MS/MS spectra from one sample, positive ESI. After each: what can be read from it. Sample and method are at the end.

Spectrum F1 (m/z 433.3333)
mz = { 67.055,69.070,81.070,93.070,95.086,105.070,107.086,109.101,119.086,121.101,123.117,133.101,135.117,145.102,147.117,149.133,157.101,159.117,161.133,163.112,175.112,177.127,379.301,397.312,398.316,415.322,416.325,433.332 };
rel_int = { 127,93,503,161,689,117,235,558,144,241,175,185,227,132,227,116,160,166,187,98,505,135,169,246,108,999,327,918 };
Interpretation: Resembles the [M+H-H2O]+ spectrum of cholestan-6-oxo-3,5-diol (LMST01010126) (CC(C)CCCC(C)C1CCC2C3CC(=O)C4(O)CC(O)CCC4(C)C3CCC12C, m/z 401.3414); the precursor differs by +O2. That gives C27H45O4+. Most simply two more oxygens, position undetermined. The link is tentative. RT 4.3 min.
Assigned peaks: 67.055: C5H7+; 69.070: C5H9+; 81.070: C6H9+; 93.070: C7H9+; 95.086: C7H11+; 105.070: C8H9+; 107.086: C8H11+; 109.101: C8H13+; 119.086: C9H11+; 121.101: C9H13+; 123.117: C9H15+; 133.101: C10H13+; 135.117: C10H15+; 145.102: C11H13+; 147.117: C11H15+; 149.133: C11H17+; 157.101: C12H13+; 159.117: C12H15+; 161.133: C12H17+; 163.112: C11H15O+; 175.112: C12H15O+; 397.312: C27H41O2+ (loss of 2 H2O); 415.322: C27H43O3+ (loss of H2O); 433.332: precursor

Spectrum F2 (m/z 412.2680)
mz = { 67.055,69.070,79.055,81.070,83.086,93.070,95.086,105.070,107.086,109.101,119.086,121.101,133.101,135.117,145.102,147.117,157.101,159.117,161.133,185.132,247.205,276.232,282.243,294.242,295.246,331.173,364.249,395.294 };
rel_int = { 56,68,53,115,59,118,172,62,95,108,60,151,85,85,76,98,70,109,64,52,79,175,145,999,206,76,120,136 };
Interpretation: Ion formula C22H38NO6+; adduct and structure open. Estimated probability 0.97. RT 4.2 min.
Assigned peaks: 67.055: C5H7+; 69.070: C5H9+; 79.055: C6H7+; 81.070: C6H9+; 83.086: C6H11+; 93.070: C7H9+; 95.086: C7H11+; 105.070: C8H9+; 107.086: C8H11+; 109.101: C8H13+; 119.086: C9H11+; 121.101: C9H13+; 133.101: C10H13+; 135.117: C10H15+; 145.102: C11H13+; 147.117: C11H15+; 157.101: C12H13+; 159.117: C12H15+; 161.133: C12H17+; 185.132: C14H17+; 247.205: C17H27O+ (loss of C5H11NO5); 276.232: C18H30NO+ (loss of C4H8O5); 282.243: C17H32NO2+ (loss of C5H6O4); 294.242: C18H32NO2+ (loss of C4H6O4); 364.249: C21H34NO4+ (loss of CH4O2)

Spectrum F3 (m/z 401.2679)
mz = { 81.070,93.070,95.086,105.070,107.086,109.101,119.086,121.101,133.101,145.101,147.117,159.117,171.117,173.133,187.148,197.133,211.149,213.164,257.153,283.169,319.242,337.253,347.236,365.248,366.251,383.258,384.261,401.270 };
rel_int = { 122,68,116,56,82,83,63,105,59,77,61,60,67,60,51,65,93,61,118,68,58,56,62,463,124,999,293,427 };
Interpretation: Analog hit: Digitoxigenin | CC12CCC(O)CC1CCC1C2CCC2(C)C(C3=CC(=O)OC3)CCC12O | [M+H]+ | delta +26.0157 | +C2H2. So [M+H]+ of C25H36O4. Likely change: C2H2 more (two carbons and a double bond). The scaffold is a hypothesis. RT 4.4 min.
Assigned peaks: 81.070: C6H9+; 93.070: C7H9+; 95.086: C7H11+; 105.070: C8H9+; 107.086: C8H11+; 109.101: C8H13+; 119.086: C9H11+; 121.101: C9H13+; 133.101: C10H13+; 145.101: C11H13+; 147.117: C11H15+; 159.117: C12H15+; 171.117: C13H15+; 173.133: C13H17+; 187.148: C14H19+; 197.133: C15H17+; 211.149: C16H19+ (loss of C9H18O4); 213.164: C16H21+ (loss of C9H16O4); 257.153: C17H21O2+ (loss of C8H16O2); 283.169: C19H23O2+ (loss of C6H14O2); 319.242: C24H31+ (loss of CH6O4); 347.236: C25H31O+ (loss of 3 H2O); 365.248: C25H33O2+ (loss of 2 H2O); 383.258: C25H35O3+ (loss of H2O); 401.270: precursor

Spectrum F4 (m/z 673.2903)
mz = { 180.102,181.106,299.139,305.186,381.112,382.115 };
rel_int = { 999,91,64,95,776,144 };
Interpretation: Unknown. RT 3.8 min.

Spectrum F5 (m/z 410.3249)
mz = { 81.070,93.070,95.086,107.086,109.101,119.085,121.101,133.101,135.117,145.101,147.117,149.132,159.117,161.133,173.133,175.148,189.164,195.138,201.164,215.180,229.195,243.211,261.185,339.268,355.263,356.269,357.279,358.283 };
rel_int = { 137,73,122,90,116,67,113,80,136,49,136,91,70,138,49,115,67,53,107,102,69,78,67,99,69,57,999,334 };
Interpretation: Level 2: ChenoDeoxyCholic acid | C24H40O4 | [M+NH4]+ | C1CC2C(C(O)CC3CC(O)CCC32C)C2CCC(C(C)CCC(=O)O)C12C The spectrum does not separate it from Deoxycholic acid (CC(CCC(=O)O)C1CCC2C3CCC4CC(O)CCC4(C)C3CC(O)C12C). RT 4.7 min.
Assigned peaks: 81.070: C6H9+; 93.070: C7H9+; 95.086: C7H11+; 107.086: C8H11+; 109.101: C8H13+; 119.085: C9H11+; 121.101: C9H13+; 133.101: C10H13+; 135.117: C10H15+; 145.101: C11H13+; 147.117: C11H15+; 149.132: C11H17+; 159.117: C12H15+; 161.133: C12H17+; 175.148: C13H19+; 189.164: C14H21+; 195.138: C12H19O2+; 201.164: C15H21+; 215.180: C16H23+ (loss of C8H21NO4); 339.268: C24H35O+ (loss of H9NO3); 357.279: C24H37O2+ (loss of 2 H2O + NH3)

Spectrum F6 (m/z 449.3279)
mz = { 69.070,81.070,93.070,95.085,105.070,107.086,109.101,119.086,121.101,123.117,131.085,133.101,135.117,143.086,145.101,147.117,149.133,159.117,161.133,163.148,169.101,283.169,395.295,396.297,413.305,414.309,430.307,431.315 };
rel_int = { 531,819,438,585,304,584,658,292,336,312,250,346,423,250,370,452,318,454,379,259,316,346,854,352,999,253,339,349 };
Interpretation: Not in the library, but it fragments like Gymnemagenin (CC1(C)CC2C3=CCC4C5(C)CCC(O)C(C)(CO)C5CCC4(C)C3(C)CC(O)C2(CO)C(O)C1O) offset by -58.0419 = -C3H6O. Ion C27H45O5+, neutral C27H44O5. The scaffold is a hypothesis. RT 4.3 min.
Assigned peaks: 69.070: C5H9+; 81.070: C6H9+; 93.070: C7H9+; 95.085: C7H11+; 105.070: C8H9+; 107.086: C8H11+; 109.101: C8H13+; 119.086: C9H11+; 121.101: C9H13+; 131.085: C10H11+; 133.101: C10H13+; 135.117: C10H15+; 143.086: C11H11+; 145.101: C11H13+; 147.117: C11H15+; 149.133: C11H17+; 159.117: C12H15+; 161.133: C12H17+; 395.295: C27H39O2+ (loss of 3 H2O); 413.305: C27H41O3+ (loss of 2 H2O); 431.315: C27H43O4+ (loss of H2O)

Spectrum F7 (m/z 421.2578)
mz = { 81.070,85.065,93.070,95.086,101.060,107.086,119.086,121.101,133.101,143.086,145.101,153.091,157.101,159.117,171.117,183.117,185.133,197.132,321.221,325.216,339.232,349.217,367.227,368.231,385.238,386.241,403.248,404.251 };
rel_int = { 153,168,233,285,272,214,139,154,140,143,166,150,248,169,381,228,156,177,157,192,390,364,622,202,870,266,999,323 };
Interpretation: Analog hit: 3alpha,6beta,7beta,12alpha-Tetrahydroxy-5beta-cholan-24-oic Acid | CC(CCC(=O)O)C1CCC2C3C(O)C(O)C4CC(O)CCC4(C)C3CC(O)C12C | [M+H-2H2O]+ | delta +31.9898 | +O2. Ion formula C24H37O6+. Treat the relationship as a lead only. RT 3.5 min.
Assigned peaks: 95.086: C7H11+; 107.086: C8H11+; 119.086: C9H11+; 133.101: C10H13+; 143.086: C11H11+; 145.101: C11H13+; 157.101: C12H13+; 159.117: C12H15+; 171.117: C13H15+; 183.117: C14H15+; 185.133: C14H17+; 197.132: C15H17+; 339.232: C23H31O2+ (loss of CH6O4); 349.217: C24H29O2+ (loss of H8O4); 367.227: C24H31O3+ (loss of 3 H2O); 385.238: C24H33O4+ (loss of 2 H2O); 403.248: C24H35O5+ (loss of H2O)

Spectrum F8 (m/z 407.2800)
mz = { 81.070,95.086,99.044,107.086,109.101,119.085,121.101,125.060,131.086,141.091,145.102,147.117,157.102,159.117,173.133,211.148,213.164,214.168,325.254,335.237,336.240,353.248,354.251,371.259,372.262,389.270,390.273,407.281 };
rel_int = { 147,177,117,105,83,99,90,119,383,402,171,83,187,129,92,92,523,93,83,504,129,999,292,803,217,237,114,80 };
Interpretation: Formula C24H38O5, ion [M+H]+. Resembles 3-alpha-7-beta-12-keto (CC(CCC(=O)O)C1CCC2C3C(O)CC4CC(O)CCC4(C)C3CC(=O)C12C) but not peak for peak; possibly an isomer. RT 4.2 min.
Assigned peaks: 107.086: C8H11+; 109.101: C8H13+; 119.085: C9H11+; 121.101: C9H13+; 131.086: C10H11+; 145.102: C11H13+; 147.117: C11H15+; 157.102: C12H13+; 159.117: C12H15+; 173.133: C13H17+; 211.148: C16H19+ (loss of C8H20O5); 213.164: C16H21+ (loss of C8H18O5); 325.254: C23H33O+ (loss of CH6O4); 335.237: C24H31O+ (loss of H8O4); 353.248: C24H33O2+ (loss of 3 H2O); 371.259: C24H35O3+ (loss of 2 H2O); 389.270: C24H37O4+ (loss of H2O); 407.281: precursor

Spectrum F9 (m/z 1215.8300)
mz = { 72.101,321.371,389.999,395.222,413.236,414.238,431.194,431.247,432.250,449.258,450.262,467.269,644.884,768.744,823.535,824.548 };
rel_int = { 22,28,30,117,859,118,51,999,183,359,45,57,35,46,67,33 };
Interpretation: No confident match or formula. RT 4.7 min.

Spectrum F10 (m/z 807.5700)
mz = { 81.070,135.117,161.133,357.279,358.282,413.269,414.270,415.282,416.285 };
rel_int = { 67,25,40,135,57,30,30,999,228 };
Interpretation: Ion formula C48H80NaO8+; adduct and structure open. Likely class: Steroids and steroid derivatives. Estimated probability 1.00. RT 4.5 min.
Assigned peaks: 81.070: C6H9+

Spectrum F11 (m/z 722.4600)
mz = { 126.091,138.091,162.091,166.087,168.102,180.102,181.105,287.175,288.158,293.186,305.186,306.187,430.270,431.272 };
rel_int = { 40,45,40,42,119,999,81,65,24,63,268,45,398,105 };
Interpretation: No confident match or formula. RT 4.4 min.

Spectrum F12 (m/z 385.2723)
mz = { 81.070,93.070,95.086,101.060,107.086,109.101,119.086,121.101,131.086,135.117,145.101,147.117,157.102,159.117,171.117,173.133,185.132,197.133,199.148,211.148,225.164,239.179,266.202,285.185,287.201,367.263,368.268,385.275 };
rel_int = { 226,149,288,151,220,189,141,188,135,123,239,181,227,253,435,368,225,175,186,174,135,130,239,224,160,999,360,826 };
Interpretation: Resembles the [M+H-2H2O]+ spectrum of 1beta,3alpha,7alpha-Trihydroxy-5beta-cholan-24-oic Acid (CC(CCC(=O)O)C1CCC2C3C(O)CC4CC(O)CC(O)C4(C)C3CCC12C, m/z 373.2737); the precursor differs by +C. Ion formula C25H37O3+. The scaffold is a hypothesis. RT 4.4 min.
Assigned peaks: 95.086: C7H11+; 107.086: C8H11+; 109.101: C8H13+; 119.086: C9H11+; 121.101: C9H13+; 131.086: C10H11+; 135.117: C10H15+; 145.101: C11H13+; 147.117: C11H15+; 157.102: C12H13+; 159.117: C12H15+; 171.117: C13H15+; 173.133: C13H17+; 185.132: C14H17+; 197.133: C15H17+ (loss of C10H20O3); 199.148: C15H19+ (loss of C10H18O3); 211.148: C16H19+ (loss of C9H18O3); 225.164: C17H21+ (loss of C8H16O3); 239.179: C18H23+ (loss of C7H14O3); 266.202: C20H26+•; 285.185: C19H25O2+ (loss of C6H12O); 367.263: C25H35O2+ (loss of H2O); 385.275: precursor

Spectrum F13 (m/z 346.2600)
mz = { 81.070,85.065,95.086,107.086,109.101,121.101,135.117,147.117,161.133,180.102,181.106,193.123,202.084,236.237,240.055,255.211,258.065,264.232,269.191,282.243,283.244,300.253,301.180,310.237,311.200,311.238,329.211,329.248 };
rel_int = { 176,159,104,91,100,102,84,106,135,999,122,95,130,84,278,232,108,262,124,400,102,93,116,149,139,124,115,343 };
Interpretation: Ion C18H36NO5+, likely [M+H]+ of C18H35NO5; structure open. Estimated probability 0.98. RT 3.8 min.
Candidates for C18H35NO5 [M+H]+, with the chance of each: NC(C(=O)O)C(O)CCCCCCCC(=O)CCCCCCCO (in silico) 10%; NC(C(=O)O)C(O)CCCCCCCCCCCCCCC(=O)O (in silico) 3%; none of these 87%
Assigned peaks: 81.070: C6H9+; 85.065: C5H9O+; 95.086: C7H11+; 107.086: C8H11+; 109.101: C8H13+; 121.101: C9H13+; 135.117: C10H15+; 147.117: C11H15+ (loss of C7H21NO5); 161.133: C12H17+ (loss of C6H19NO5); 180.102: C10H14NO2+ (loss of C8H22O3); 236.237: C16H30N+ (loss of C2H6O5); 264.232: C17H30NO+ (loss of CH6O4); 282.243: C17H32NO2+ (loss of CH2O2 + H2O); 300.253: C17H34NO3+ (loss of CH2O2); 310.237: C18H32NO3+ (loss of 2 H2O)

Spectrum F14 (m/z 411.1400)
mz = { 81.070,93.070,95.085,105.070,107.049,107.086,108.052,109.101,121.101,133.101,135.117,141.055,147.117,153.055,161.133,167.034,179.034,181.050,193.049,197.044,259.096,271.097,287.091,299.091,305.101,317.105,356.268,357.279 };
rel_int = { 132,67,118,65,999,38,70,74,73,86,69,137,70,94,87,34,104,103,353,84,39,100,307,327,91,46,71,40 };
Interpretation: Ion C23H23O7+, likely [M+H]+ of C23H22O7; structure open. Likely class: Diarylheptanoids. Estimated probability 0.97. RT 4.3 min.
Candidates for C23H22O7 [M+H]+, with the chance of each: COc1cc(O)c(Cc2ccccc2O)c(O)c1C(=O)C(O)Cc1ccc(O)cc1 (in silico) 15%; none of these 85%
Assigned peaks: 81.070: C6H9+; 93.070: C7H9+; 95.085: C7H11+; 105.070: C8H9+; 107.049: C7H7O+; 109.101: C8H13+; 121.101: C9H13+; 133.101: C10H13+; 135.117: C10H15+; 141.055: C7H9O3+; 147.117: C11H15+; 153.055: C8H9O3+; 161.133: C12H17+; 179.034: C9H7O4+; 181.050: C9H9O4+; 193.049: C10H9O4+; 197.044: C9H9O5+; 271.097: C16H15O4+ (loss of C7H8O3); 287.091: C16H15O5+ (loss of C7H8O2); 299.091: C17H15O5+ (loss of C6H8O2); 305.101: C16H17O6+ (loss of C7H6O)

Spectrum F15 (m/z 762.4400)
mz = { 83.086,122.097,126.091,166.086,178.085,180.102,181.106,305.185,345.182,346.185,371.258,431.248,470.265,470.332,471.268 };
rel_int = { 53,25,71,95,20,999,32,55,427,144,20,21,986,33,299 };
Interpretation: Not annotated. RT 4.7 min.

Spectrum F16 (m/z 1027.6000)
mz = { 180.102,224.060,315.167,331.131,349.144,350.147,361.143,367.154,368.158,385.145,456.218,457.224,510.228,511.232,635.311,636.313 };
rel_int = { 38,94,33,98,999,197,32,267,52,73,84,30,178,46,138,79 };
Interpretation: Not annotated. RT 4.5 min.

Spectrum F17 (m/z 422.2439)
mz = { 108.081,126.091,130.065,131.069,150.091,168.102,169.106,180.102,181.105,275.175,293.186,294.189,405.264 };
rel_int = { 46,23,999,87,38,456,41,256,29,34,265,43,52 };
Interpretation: Ion C25H32N3O3+, likely [M+H]+ of C25H31N3O3; structure open. Estimated probability 0.90. RT 4.2 min.
Assigned peaks: 108.081: C7H10N+; 130.065: C9H8N+; 168.102: C9H14NO2+; 180.102: C10H14NO2+; 293.186: C16H25N2O3+ (loss of C9H7N)

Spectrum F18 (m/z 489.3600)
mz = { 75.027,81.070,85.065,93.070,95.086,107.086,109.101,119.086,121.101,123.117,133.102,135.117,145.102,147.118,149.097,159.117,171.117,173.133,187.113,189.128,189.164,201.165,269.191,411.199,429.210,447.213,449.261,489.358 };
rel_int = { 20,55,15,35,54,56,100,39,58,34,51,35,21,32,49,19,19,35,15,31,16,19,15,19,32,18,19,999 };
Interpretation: Level 3: related to the [M+H-H2O]+ ion of alisol A 24-acetate, CC(=O)OC(C(O)CC(C)C1=C2CC(O)C3C4(C)CCC(=O)C(C)(C)C4CCC3(C)C2(C)CC1)C(C)(C)O, with -C2H2 (-26.0157 Da). Ion formula C30H49O5+. The formula is firmer than the structure. RT 4.7 min.
Assigned peaks: 81.070: C6H9+; 85.065: C5H9O+; 93.070: C7H9+; 95.086: C7H11+; 107.086: C8H11+; 109.101: C8H13+; 119.086: C9H11+; 121.101: C9H13+; 123.117: C9H15+; 133.102: C10H13+; 135.117: C10H15+; 145.102: C11H13+; 147.118: C11H15+; 149.097: C10H13O+; 159.117: C12H15+; 171.117: C13H15+; 173.133: C13H17+; 189.164: C14H21+; 201.165: C15H21+; 489.358: precursor

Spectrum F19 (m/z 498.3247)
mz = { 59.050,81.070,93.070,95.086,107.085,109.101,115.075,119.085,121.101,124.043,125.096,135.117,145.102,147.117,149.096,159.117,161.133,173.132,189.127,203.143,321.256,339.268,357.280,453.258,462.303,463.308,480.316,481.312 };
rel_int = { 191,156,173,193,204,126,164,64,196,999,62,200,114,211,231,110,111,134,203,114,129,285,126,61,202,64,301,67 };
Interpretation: Tentative composition C27H48NO5S+. Likely class: Steroids and steroid derivatives. Estimated probability 0.80. RT 4.1 min.
Candidates for C27H47NO5S [M+H]+, with the chance of each: CC(CCC(=O)NCCS(C)(=O)=O)C1CCC2C3CCC4CC(O)CCC4(C)C3CC(O)C12C 14%; CC(CCC(=O)NCCS(C)(=O)=O)C1CCC2C3C(O)CC4CC(O)CCC4(C)C3CCC12C 9%; none of these 77%
Assigned peaks: 59.050: C3H7O+; 81.070: C6H9+; 93.070: C7H9+; 95.086: C7H11+; 107.085: C8H11+; 109.101: C8H13+; 115.075: C6H11O2+; 119.085: C9H11+; 121.101: C9H13+; 124.043: C3H10NO2S+; 125.096: C8H13O+; 135.117: C10H15+; 145.102: C11H13+; 147.117: C11H15+; 149.096: C10H13O+; 159.117: C12H15+; 161.133: C12H17+; 173.132: C13H17+; 189.127: C13H17O+; 203.143: C14H19O+; 321.256: C24H33+ (loss of C3H15NO5S); 339.268: C24H35O+ (loss of C3H13NO4S); 357.280: C24H37O2+ (loss of C3H11NO3S); 462.303: C27H44NO3S+ (loss of 2 H2O); 480.316: C27H46NO4S+ (loss of H2O)

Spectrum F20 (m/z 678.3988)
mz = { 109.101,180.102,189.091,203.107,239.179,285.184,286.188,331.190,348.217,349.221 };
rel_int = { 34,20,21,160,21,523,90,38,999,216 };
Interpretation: Unknown. RT 4.6 min.

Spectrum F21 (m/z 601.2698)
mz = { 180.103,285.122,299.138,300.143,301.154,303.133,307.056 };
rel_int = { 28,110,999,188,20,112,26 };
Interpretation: Ion formula C33H37N4O7+; adduct and structure open. Likely class: Tetrapyrroles and derivatives. Estimated probability 0.95. RT 4.2 min.
Assigned peaks: 285.122: C16H17N2O3+; 299.138: C17H19N2O3+; 303.133: C16H19N2O4+

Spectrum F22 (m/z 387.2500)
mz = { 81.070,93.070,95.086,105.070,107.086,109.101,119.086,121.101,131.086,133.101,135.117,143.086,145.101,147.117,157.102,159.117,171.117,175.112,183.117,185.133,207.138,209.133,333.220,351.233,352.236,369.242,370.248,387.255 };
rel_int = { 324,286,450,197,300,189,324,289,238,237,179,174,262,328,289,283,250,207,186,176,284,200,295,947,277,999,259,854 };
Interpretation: Level 3: C24H34O4 | [M+H]+ | Bufalin or isomer | CC12CCC(O)CC1CCC1C2CCC2(C)C(c3ccc(=O)oc3)CCC12O. Compound class: Lipids and lipid-like molecules > Steroids and steroid derivatives. RT 3.7 min.
Assigned peaks: 81.070: C6H9+; 93.070: C7H9+; 95.086: C7H11+; 105.070: C8H9+; 107.086: C8H11+; 109.101: C8H13+; 119.086: C9H11+; 121.101: C9H13+; 131.086: C10H11+; 133.101: C10H13+; 135.117: C10H15+; 143.086: C11H11+; 145.101: C11H13+; 147.117: C11H15+; 157.102: C12H13+; 159.117: C12H15+; 171.117: C13H15+; 183.117: C14H15+; 185.133: C14H17+; 209.133: C16H17+ (loss of C8H18O4); 333.220: C24H29O+ (loss of 3 H2O); 351.233: C24H31O2+ (loss of 2 H2O); 369.242: C24H33O3+ (loss of H2O); 387.255: precursor

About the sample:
Sample origin: Rattus norvegicus
Acquired on: Q Exactive
Material: feces
Study: ONR RatStudy
MassIVE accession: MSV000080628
